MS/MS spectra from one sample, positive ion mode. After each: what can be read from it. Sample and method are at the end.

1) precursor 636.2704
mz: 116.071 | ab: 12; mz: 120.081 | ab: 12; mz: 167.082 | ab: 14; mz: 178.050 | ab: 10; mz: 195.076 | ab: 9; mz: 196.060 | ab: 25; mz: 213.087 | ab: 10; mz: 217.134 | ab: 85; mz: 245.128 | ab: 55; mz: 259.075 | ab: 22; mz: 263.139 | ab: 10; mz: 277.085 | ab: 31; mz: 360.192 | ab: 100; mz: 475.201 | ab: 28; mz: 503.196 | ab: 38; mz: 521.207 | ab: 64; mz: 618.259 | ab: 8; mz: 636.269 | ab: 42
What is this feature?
Likely formula C29H41N5O9S ([M+H]+, ion C29H42N5O9S+). Likely class: Polypeptides. RT 5.4 min.
Chance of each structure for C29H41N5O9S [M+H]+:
- CS(=O)CCC(NC(=O)C(N)CCC(=O)O)C(=O)N1CCCC1C(=O)NC(Cc1ccccc1)C(=O)N1CCCC1C(=O)O (in silico) 22%
- something else 78%
Peak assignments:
- 636.269 C29H42N5O9S+ (precursor)
- 618.259 C29H40N5O8S+ (H2O lost)
- 521.207 C24H33N4O7S+ (C5H9NO2 lost)
- 503.196 C24H31N4O6S+ (C5H11NO3 lost)
- 475.201 C23H31N4O5S+ (C6H11NO4 lost)
- 263.139 C14H19N2O3+
- 245.128 C14H17N2O2+
- 217.134 C13H17N2O+
- 213.087 C9H13N2O4+
- 196.060 C9H10NO4+
- 195.076 C9H11N2O3+
- 178.050 C9H8NO3+
- 167.082 C8H11N2O2+
- 120.081 C8H10N+
- 116.071 C5H10NO2+

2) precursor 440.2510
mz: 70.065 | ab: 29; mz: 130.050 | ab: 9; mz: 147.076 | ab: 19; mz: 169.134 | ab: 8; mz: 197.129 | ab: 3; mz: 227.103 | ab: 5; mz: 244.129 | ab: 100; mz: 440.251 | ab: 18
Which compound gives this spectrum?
Likely formula C20H33N5O6 ([M+H]+, ion C20H34N5O6+). Likely class: Polypeptides. RT 5.5 min.
Chance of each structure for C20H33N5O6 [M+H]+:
- CC(C)C(NC(=O)C1CCCN1)C(=O)N1CCCC1C(=O)NC(CCC(N)=O)C(=O)O (in silico) 22%
- something else 78%
Peak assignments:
- 440.251 C20H34N5O6+ (precursor)
- 244.129 C10H18N3O4+ (C10H16N2O2 lost)
- 227.103 C10H15N2O4+
- 169.134 C9H17N2O+
- 147.076 C5H11N2O3+
- 130.050 C5H8NO3+
- 70.065 C4H8N+

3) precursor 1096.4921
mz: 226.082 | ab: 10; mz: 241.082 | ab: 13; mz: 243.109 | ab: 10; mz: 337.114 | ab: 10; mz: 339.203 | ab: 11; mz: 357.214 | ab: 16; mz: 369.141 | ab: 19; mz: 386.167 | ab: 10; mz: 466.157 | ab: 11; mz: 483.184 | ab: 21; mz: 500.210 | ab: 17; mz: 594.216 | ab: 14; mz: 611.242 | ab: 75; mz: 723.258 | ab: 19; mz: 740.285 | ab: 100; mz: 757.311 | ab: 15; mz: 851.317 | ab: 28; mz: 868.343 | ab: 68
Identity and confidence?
No annotation. RT 5.5 min.

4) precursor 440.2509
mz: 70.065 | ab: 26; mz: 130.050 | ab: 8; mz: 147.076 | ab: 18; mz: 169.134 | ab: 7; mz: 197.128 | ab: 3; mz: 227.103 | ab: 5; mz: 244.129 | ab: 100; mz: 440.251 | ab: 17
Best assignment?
Likely formula C20H33N5O6 ([M+H]+, ion C20H34N5O6+). Likely class: Polypeptides. RT 5.5 min.
Chance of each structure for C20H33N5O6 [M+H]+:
- CC(C)C(NC(=O)C1CCCN1)C(=O)N1CCCC1C(=O)NC(CCC(N)=O)C(=O)O (in silico) 22%
- something else 78%
Peak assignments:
- 440.251 C20H34N5O6+ (precursor)
- 244.129 C10H18N3O4+ (C10H16N2O2 lost)
- 227.103 C10H15N2O4+
- 169.134 C9H17N2O+
- 147.076 C5H11N2O3+
- 130.050 C5H8NO3+
- 70.065 C4H8N+

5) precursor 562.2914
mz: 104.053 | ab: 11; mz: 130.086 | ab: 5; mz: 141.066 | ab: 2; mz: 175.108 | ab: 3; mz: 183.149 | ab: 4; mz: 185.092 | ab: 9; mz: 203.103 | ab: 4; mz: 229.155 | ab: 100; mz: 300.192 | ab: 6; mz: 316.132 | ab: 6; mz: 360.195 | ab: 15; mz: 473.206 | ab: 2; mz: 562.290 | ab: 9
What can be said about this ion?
Likely formula C24H43N5O8S ([M+H]+, ion C24H44N5O8S+). RT 5.6 min.
Chance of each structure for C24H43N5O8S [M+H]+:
- CSCCC(NC(=O)C(NC(=O)C(N)C(C)O)C(C)O)C(=O)N1CCCC1C(=O)NC(CC(C)C)C(=O)O (in silico) 7%
- CCC(C)C(NC(=O)C1CCCN1C(=O)C(CCSC)NC(=O)C(NC(=O)C(N)C(C)O)C(C)O)C(=O)O (in silico) 5%
- something else 88%
Peak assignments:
- 562.290 C24H44N5O8S+ (precursor)
- 360.195 C16H30N3O4S+
- 316.132 C13H22N3O4S+
- 300.192 C14H26N3O4+
- 229.155 C11H21N2O3+
- 185.092 C8H13N2O3+
- 183.149 C10H19N2O+
- 130.086 C6H12NO2+
- 104.053 C4H10NS+

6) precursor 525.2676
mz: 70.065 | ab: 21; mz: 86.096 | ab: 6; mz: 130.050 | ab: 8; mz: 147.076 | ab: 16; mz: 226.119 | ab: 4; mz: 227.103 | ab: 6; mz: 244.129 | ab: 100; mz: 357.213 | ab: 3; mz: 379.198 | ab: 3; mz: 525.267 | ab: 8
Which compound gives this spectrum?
Likely formula C23H36N6O8 ([M+H]+, ion C23H37N6O8+). RT 5.6 min.
Chance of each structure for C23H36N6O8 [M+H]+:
- CC(C)CC(NC(=O)CNC(=O)C1CCC(=O)N1)C(=O)N1CCCC1C(=O)NC(CCC(N)=O)C(=O)O (in silico) 9%
- CCC(C)C(NC(=O)CNC(=O)C1CCC(=O)N1)C(=O)N1CCCC1C(=O)NC(CCC(N)=O)C(=O)O (in silico) 4%
- something else 87%
Peak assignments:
- 525.267 C23H37N6O8+ (precursor)
- 244.129 C10H18N3O4+
- 227.103 C10H15N2O4+
- 147.076 C5H11N2O3+
- 130.050 C5H8NO3+
- 86.096 C5H12N+
- 70.065 C4H8N+

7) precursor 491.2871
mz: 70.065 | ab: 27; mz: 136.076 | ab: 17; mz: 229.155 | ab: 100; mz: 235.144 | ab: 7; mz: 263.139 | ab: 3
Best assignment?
Ion formula C25H39N4O6+; adduct and structure open. RT 5.6 min.
Peak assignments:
- 235.144 C13H19N2O2+
- 229.155 C11H21N2O3+
- 136.076 C8H10NO+
- 70.065 C4H8N+

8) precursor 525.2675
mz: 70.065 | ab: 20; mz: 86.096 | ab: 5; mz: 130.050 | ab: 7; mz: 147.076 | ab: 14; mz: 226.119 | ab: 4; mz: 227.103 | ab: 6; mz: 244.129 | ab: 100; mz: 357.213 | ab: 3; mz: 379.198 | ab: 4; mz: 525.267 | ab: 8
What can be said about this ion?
Likely formula C23H36N6O8 ([M+H]+, ion C23H37N6O8+). Likely class: Polypeptides. RT 5.6 min.
Chance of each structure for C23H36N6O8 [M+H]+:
- CC(C)CC(NC(=O)CNC(=O)C1CCC(=O)N1)C(=O)N1CCCC1C(=O)NC(CCC(N)=O)C(=O)O (in silico) 9%
- CCC(C)C(NC(=O)CNC(=O)C1CCC(=O)N1)C(=O)N1CCCC1C(=O)NC(CCC(N)=O)C(=O)O (in silico) 4%
- something else 87%
Peak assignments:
- 525.267 C23H37N6O8+ (precursor)
- 244.129 C10H18N3O4+
- 227.103 C10H15N2O4+
- 147.076 C5H11N2O3+
- 130.050 C5H8NO3+
- 86.096 C5H12N+
- 70.065 C4H8N+

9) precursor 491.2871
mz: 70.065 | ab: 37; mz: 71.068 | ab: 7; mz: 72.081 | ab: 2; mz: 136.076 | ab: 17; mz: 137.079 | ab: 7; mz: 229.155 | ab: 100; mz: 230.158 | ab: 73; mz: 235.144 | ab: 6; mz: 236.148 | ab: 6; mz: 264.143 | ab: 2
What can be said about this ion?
Ion formula C25H39N4O6+; adduct and structure open. RT 5.6 min.
Peak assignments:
- 235.144 C13H19N2O2+
- 229.155 C11H21N2O3+
- 136.076 C8H10NO+
- 70.065 C4H8N+

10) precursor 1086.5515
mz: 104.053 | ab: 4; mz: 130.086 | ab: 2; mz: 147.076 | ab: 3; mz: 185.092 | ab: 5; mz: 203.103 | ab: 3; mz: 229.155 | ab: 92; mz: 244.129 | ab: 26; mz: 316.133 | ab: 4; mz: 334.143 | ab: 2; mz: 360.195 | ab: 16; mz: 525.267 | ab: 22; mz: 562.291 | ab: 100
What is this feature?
No confident match or formula. RT 5.6 min.

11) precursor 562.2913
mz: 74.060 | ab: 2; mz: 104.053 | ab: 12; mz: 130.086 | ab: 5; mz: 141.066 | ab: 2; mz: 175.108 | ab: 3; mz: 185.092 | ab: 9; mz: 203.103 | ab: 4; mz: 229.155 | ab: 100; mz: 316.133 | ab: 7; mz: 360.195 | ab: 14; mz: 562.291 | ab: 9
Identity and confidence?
Likely formula C24H43N5O8S ([M+H]+, ion C24H44N5O8S+). RT 5.6 min.
Peak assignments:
- 562.291 C24H44N5O8S+ (precursor)
- 360.195 C16H30N3O4S+
- 316.133 C13H22N3O4S+
- 229.155 C11H21N2O3+
- 203.103 C8H15N2O4+
- 185.092 C8H13N2O3+
- 130.086 C6H12NO2+
- 104.053 C4H10NS+

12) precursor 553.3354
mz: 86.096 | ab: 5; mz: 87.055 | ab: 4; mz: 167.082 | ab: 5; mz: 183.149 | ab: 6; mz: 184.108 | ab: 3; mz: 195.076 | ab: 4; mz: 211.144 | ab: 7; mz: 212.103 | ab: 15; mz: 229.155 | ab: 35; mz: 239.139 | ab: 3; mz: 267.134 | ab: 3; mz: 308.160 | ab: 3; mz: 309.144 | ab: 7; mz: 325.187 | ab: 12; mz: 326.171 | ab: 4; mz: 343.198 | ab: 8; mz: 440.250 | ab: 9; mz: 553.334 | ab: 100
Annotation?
Likely formula C26H44N6O7 ([M+H]+, ion C26H45N6O7+). RT 5.7 min.
Peak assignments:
- 553.334 C26H45N6O7+ (precursor)
- 440.250 C20H34N5O6+ (C6H11NO lost)
- 343.198 C15H27N4O5+
- 326.171 C15H24N3O5+
- 325.187 C15H25N4O4+
- 309.144 C15H21N2O5+
- 308.160 C15H22N3O4+
- 267.134 C13H19N2O4+
- 239.139 C12H19N2O3+
- 229.155 C11H21N2O3+
- 212.103 C9H14N3O3+
- 211.144 C11H19N2O2+
- 195.076 C9H11N2O3+
- 184.108 C8H14N3O2+
- 183.149 C10H19N2O+
- 167.082 C8H11N2O2+
- 87.055 C3H7N2O+
- 86.096 C5H12N+

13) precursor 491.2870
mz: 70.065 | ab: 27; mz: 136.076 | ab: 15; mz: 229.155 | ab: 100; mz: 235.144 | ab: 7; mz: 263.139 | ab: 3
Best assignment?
Ion formula C25H39N4O6+; adduct and structure open. RT 5.7 min.
Peak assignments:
- 235.144 C13H19N2O2+
- 229.155 C11H21N2O3+
- 136.076 C8H10NO+
- 70.065 C4H8N+

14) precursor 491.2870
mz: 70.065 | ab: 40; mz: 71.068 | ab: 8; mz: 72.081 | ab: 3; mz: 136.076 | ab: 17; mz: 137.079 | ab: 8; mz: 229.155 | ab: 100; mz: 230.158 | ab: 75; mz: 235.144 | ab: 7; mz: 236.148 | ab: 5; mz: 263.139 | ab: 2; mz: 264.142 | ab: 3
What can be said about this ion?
Ion formula C25H39N4O6+; adduct and structure open. Likely class: Carboxylic acids and derivatives. RT 5.7 min.
Peak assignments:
- 235.144 C13H19N2O2+
- 229.155 C11H21N2O3+
- 136.076 C8H10NO+
- 70.065 C4H8N+

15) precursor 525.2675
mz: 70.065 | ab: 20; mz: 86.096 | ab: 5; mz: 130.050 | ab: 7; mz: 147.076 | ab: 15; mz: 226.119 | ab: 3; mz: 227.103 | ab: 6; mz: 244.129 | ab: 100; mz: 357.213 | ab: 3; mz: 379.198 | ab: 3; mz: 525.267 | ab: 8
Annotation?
Likely formula C23H36N6O8 ([M+H]+, ion C23H37N6O8+). Likely class: Polypeptides. RT 5.7 min.
Chance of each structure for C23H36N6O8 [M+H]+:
- CC(C)CC(NC(=O)CNC(=O)C1CCC(=O)N1)C(=O)N1CCCC1C(=O)NC(CCC(N)=O)C(=O)O (in silico) 9%
- CCC(C)C(NC(=O)CNC(=O)C1CCC(=O)N1)C(=O)N1CCCC1C(=O)NC(CCC(N)=O)C(=O)O (in silico) 4%
- something else 87%
Peak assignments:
- 525.267 C23H37N6O8+ (precursor)
- 244.129 C10H18N3O4+
- 227.103 C10H15N2O4+
- 147.076 C5H11N2O3+
- 130.050 C5H8NO3+
- 86.096 C5H12N+
- 70.065 C4H8N+

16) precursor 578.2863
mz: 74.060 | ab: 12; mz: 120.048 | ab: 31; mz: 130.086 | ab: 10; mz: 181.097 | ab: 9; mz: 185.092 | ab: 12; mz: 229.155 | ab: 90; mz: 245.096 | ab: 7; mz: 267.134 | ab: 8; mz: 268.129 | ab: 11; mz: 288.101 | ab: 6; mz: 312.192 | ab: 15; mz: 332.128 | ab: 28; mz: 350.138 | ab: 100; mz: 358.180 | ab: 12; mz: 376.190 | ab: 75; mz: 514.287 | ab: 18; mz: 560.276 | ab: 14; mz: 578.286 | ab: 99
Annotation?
Likely formula C24H43N5O9S ([M+H]+, ion C24H44N5O9S+). RT 5.7 min.
Peak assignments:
- 578.286 C24H44N5O9S+ (precursor)
- 560.276 C24H42N5O8S+ (H2O lost)
- 514.287 C23H40N5O8+ (CH4OS lost)
- 376.190 C16H30N3O5S+
- 358.180 C16H28N3O4S+
- 350.138 C13H24N3O6S+
- 332.128 C13H22N3O5S+
- 312.192 C15H26N3O4+
- 268.129 C12H18N3O4+
- 267.134 C13H19N2O4+
- 229.155 C11H21N2O3+
- 185.092 C8H13N2O3+
- 181.097 C9H13N2O2+
- 130.086 C6H12NO2+
- 120.048 C4H10NOS+
- 74.060 C3H8NO+

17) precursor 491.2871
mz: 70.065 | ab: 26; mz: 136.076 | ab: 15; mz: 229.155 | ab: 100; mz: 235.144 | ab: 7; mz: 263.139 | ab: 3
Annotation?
Ion formula C25H39N4O6+; adduct and structure open. RT 5.7 min.
Peak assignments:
- 235.144 C13H19N2O2+
- 229.155 C11H21N2O3+
- 136.076 C8H10NO+
- 70.065 C4H8N+

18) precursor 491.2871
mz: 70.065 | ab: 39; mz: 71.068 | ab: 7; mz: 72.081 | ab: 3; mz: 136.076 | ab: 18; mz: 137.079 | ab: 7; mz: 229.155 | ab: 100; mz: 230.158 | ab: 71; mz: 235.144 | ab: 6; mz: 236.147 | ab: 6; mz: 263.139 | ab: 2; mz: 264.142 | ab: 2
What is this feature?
Ion formula C25H39N4O6+; adduct and structure open. RT 5.7 min.
Peak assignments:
- 235.144 C13H19N2O2+
- 229.155 C11H21N2O3+
- 136.076 C8H10NO+
- 70.065 C4H8N+

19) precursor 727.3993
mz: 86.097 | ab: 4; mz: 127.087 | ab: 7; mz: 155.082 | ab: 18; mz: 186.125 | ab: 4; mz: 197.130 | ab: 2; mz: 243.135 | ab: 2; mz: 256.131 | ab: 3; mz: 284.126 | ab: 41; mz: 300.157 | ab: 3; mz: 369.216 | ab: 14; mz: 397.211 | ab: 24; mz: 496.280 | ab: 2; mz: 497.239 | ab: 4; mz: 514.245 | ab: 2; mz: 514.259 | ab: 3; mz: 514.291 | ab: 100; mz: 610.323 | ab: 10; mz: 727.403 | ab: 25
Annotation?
Likely formula C32H54N8O11 ([M+H]+, ion C32H55N8O11+). RT 5.7 min.
Chance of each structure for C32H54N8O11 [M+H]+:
- CCC(C)C(NC(=O)C(CCC(=O)O)NC(=O)CNC(=O)C1CCCN1C(=O)C(NC(=O)C(N)CC(N)=O)C(C)C)C(=O)NC(C(=O)O)C(C)C (in silico) 8%
- CC(C)CC(NC(=O)C(CCC(=O)O)NC(=O)CNC(=O)C1CCCN1C(=O)C(NC(=O)C(N)CC(N)=O)C(C)C)C(=O)NC(C(=O)O)C(C)C (in silico) 3%
- something else 89%
Peak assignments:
- 727.403 C32H55N8O11+ (precursor)
- 514.291 C28H40N3O6+
- 497.239 C25H37O10+
- 397.211 C21H27N5O3+•
- 369.216 C20H27N5O2+•
- 284.126 C13H14N7O+
- 155.082 C7H11N2O2+
- 127.087 C6H11N2O+
- 86.097 C5H12N+

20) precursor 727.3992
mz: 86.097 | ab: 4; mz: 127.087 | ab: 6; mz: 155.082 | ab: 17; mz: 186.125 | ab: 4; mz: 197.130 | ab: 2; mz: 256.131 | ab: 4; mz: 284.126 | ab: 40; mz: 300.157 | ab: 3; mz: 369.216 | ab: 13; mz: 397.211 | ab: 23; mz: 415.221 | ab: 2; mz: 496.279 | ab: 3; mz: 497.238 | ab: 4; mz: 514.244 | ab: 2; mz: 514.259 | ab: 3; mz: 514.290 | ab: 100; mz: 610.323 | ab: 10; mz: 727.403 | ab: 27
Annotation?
Likely formula C32H54N8O11 ([M+H]+, ion C32H55N8O11+). RT 5.8 min.
Chance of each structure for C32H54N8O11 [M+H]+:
- CCC(C)C(NC(=O)C(CCC(=O)O)NC(=O)CNC(=O)C1CCCN1C(=O)C(NC(=O)C(N)CC(N)=O)C(C)C)C(=O)NC(C(=O)O)C(C)C (in silico) 8%
- CC(C)CC(NC(=O)C(CCC(=O)O)NC(=O)CNC(=O)C1CCCN1C(=O)C(NC(=O)C(N)CC(N)=O)C(C)C)C(=O)NC(C(=O)O)C(C)C (in silico) 3%
- something else 89%
Peak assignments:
- 727.403 C32H55N8O11+ (precursor)
- 514.290 C28H40N3O6+
- 497.238 C25H37O10+
- 397.211 C21H27N5O3+•
- 284.126 C13H14N7O+
- 155.082 C7H11N2O2+
- 127.087 C6H11N2O+

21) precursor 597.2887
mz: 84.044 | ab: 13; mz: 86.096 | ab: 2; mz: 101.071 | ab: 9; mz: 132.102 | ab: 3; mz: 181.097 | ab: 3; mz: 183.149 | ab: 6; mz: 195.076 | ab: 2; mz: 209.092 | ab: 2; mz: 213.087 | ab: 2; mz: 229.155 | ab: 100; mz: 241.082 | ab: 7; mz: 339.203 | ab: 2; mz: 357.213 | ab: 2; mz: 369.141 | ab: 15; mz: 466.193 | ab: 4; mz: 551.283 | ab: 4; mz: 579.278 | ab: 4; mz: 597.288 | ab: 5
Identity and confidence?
Likely formula C26H40N6O10 ([M+H]+, ion C26H41N6O10+). RT 5.8 min.
Chance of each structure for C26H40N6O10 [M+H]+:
- CCC(C)C(NC(=O)C1CCCN1C(=O)C(CCC(N)=O)NC(=O)C(CCC(=O)O)NC(=O)C1CCC(=O)N1)C(=O)O (in silico) 11%
- CC(C)CC(NC(=O)C1CCCN1C(=O)C(CCC(N)=O)NC(=O)C(CCC(=O)O)NC(=O)C1CCC(=O)N1)C(=O)O (in silico) 3%
- something else 86%
Peak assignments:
- 597.288 C26H41N6O10+ (precursor)
- 551.283 C25H39N6O8+ (CH2O2 lost)
- 466.193 C20H28N5O8+ (C6H13NO2 lost)
- 369.141 C15H21N4O7+
- 241.082 C10H13N2O5+
- 229.155 C11H21N2O3+
- 183.149 C10H19N2O+
- 101.071 C4H9N2O+
- 84.044 C4H6NO+

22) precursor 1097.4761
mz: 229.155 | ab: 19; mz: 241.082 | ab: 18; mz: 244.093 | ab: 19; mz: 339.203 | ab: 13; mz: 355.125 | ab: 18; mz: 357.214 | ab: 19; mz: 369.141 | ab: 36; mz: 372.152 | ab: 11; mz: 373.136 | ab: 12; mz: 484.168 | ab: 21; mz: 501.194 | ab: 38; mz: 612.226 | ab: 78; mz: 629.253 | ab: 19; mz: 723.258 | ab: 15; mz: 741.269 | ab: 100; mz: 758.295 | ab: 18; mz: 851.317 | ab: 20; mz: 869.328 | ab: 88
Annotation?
Unassigned. RT 5.8 min.

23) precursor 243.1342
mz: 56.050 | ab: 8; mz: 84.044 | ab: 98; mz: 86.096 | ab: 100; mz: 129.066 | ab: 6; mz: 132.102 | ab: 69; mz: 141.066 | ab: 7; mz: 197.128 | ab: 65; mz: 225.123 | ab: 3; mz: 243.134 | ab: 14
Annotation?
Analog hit: Pyroglutamylvaline | CC(C)C(NC(=O)C1CCC(=O)N1)C(=O)O | [M+H]+ | delta +14.0157 | +CH2. (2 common, 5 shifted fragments) So [M+H]+ of C11H18N2O4. Most simply one more CH2 (methylated form or homolog), position undetermined. The link is tentative. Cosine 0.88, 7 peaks. RT 5.8 min.
Peak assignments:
- 243.134 C11H19N2O4+ (precursor)
- 225.123 C11H17N2O3+ (H2O lost)
- 197.128 C10H17N2O2+ (CH2O2 lost)
- 132.102 C6H14NO2+ (C5H5NO2 lost)
- 129.066 C5H9N2O2+ (C6H10O2 lost)
- 86.096 C5H12N+ (C6H7NO4 lost)
- 84.044 C4H6NO+ (C7H13NO3 lost)
- 56.050 C3H6N+ (C8H13NO4 lost)

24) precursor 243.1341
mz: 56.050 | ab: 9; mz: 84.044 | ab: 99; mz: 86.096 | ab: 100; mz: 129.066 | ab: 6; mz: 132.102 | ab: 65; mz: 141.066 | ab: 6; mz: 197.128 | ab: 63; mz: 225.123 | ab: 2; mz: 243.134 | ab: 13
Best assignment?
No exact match. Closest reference: Pyroglutamylvaline, CC(C)C(NC(=O)C1CCC(=O)N1)C(=O)O ([M+H]+ 229.1183), shifted by +14.0157 (+CH2). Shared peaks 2, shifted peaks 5. So [M+H]+ of C11H18N2O4. Likely change: one more CH2 (methylated form or homolog). Treat the relationship as a lead only. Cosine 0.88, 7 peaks. RT 5.9 min.
Peak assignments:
- 243.134 C11H19N2O4+ (precursor)
- 225.123 C11H17N2O3+ (H2O lost)
- 197.128 C10H17N2O2+ (CH2O2 lost)
- 132.102 C6H14NO2+ (C5H5NO2 lost)
- 129.066 C5H9N2O2+ (C6H10O2 lost)
- 86.096 C5H12N+ (C6H7NO4 lost)
- 84.044 C4H6NO+ (C7H13NO3 lost)
- 56.050 C3H6N+ (C8H13NO4 lost)

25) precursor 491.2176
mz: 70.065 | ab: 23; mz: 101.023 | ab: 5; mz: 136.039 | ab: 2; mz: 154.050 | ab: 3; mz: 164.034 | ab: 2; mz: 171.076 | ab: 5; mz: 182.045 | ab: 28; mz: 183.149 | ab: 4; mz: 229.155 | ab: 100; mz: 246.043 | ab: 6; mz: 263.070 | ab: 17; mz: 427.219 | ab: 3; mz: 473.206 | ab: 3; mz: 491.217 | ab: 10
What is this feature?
Ion formula C20H35N4O8S+; adduct and structure open. RT 5.9 min.
Peak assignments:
- 491.217 C20H35N4O8S+ (precursor)
- 246.043 C9H12NO5S+
- 229.155 C11H21N2O3+
- 182.045 C8H8NO4+
- 171.076 C7H11N2O3+
- 101.023 C4H5O3+
- 70.065 C4H8N+

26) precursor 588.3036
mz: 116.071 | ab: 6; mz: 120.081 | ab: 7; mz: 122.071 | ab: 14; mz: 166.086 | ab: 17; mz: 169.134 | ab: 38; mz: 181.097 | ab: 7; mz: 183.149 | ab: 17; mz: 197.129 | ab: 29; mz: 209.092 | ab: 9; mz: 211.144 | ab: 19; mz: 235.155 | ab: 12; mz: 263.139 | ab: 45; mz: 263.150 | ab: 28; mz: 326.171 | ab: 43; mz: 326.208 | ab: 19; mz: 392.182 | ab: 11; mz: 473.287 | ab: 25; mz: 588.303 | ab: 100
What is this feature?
Likely formula C29H41N5O8 ([M+H]+, ion C29H42N5O8+). Likely class: Polypeptides. RT 5.9 min.
Chance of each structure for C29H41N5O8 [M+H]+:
- CC(C)C(NC(=O)C1CCCN1)C(=O)NC(CCC(=O)O)C(=O)N1CCCC1C(=O)NC(Cc1ccccc1)C(=O)O 49%
- something else 51%
Peak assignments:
- 588.303 C29H42N5O8+ (precursor)
- 473.287 C26H39N3O5+•
- 392.182 C19H26N3O6+ (C10H16N2O2 lost)
- 326.208 C16H28N3O4+
- 326.171 C15H24N3O5+
- 263.150 C13H19N4O2+
- 263.139 C14H19N2O3+
- 235.155 C12H19N4O+
- 211.144 C11H19N2O2+
- 209.092 C10H13N2O3+
- 197.129 C10H17N2O2+
- 183.149 C10H19N2O+
- 181.097 C9H13N2O2+
- 169.134 C9H17N2O+
- 166.086 C9H12NO2+
- 122.071 C6H8N3+
- 120.081 C8H10N+
- 116.071 C5H10NO2+

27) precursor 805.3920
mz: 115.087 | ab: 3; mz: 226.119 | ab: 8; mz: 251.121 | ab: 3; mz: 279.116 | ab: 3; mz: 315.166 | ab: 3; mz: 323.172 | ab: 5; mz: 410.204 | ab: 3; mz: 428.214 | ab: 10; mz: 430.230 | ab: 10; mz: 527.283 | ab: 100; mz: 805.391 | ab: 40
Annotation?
Likely formula C37H56N8O10S ([M+H]+, ion C37H57N8O10S+). RT 5.9 min.
Chance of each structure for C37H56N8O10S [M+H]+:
- CSCCC(N)C(=O)NC(Cc1ccccc1)C(=O)N1CCCC1C(=O)N1CCCC1C(=O)NC(CCC(N)=O)C(=O)NC(CO)C(=O)NC(C(=O)O)C(C)C (in silico) 19%
- something else 81%
Peak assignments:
- 805.391 C37H57N8O10S+ (precursor)
- 323.172 C15H23N4O4+
- 226.119 C10H16N3O3+

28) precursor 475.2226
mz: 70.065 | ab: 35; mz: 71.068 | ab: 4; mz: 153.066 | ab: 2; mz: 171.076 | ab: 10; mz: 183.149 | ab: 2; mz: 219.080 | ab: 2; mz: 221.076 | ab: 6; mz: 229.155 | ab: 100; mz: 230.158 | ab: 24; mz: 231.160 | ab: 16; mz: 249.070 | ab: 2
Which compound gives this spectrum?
Ion formula C20H35N4O7S+; adduct and structure open. RT 5.9 min.
Peak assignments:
- 229.155 C11H21N2O3+
- 171.076 C7H11N2O3+
- 70.065 C4H8N+

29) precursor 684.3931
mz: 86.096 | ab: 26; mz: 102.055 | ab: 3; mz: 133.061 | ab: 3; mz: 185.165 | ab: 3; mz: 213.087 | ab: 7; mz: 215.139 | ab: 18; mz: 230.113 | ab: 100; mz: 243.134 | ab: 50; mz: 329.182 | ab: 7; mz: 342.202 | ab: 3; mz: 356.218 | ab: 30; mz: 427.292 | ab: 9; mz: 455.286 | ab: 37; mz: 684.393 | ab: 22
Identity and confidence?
Likely formula C31H53N7O10 ([M+H]+, ion C31H54N7O10+). RT 5.9 min.
Peak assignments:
- 684.393 C31H54N7O10+ (precursor)
- 455.286 C22H39N4O6+
- 427.292 C21H39N4O5+
- 356.218 C17H30N3O5+
- 329.182 C14H25N4O5+
- 243.134 C11H19N2O4+
- 230.113 C9H16N3O4+
- 215.139 C10H19N2O3+
- 213.087 C9H13N2O4+
- 86.096 C5H12N+

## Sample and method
Species: Escherichia coli
Instrument: Orbitrap Fusion Lumos
Preparation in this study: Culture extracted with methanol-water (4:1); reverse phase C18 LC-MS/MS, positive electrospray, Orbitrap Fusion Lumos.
Run details: strain: BL21(DE3); material: bacterial culture; treatment: taurocholic acid and glycocholic acid; extract: methanol-water (4:1); method: C18 reverse phase, positive ESI, Orbitrap Fusion Lumos; bile acid set: conjugated (TG); genotype: expressing Bifidobacterium bile salt hydrolase
Dataset: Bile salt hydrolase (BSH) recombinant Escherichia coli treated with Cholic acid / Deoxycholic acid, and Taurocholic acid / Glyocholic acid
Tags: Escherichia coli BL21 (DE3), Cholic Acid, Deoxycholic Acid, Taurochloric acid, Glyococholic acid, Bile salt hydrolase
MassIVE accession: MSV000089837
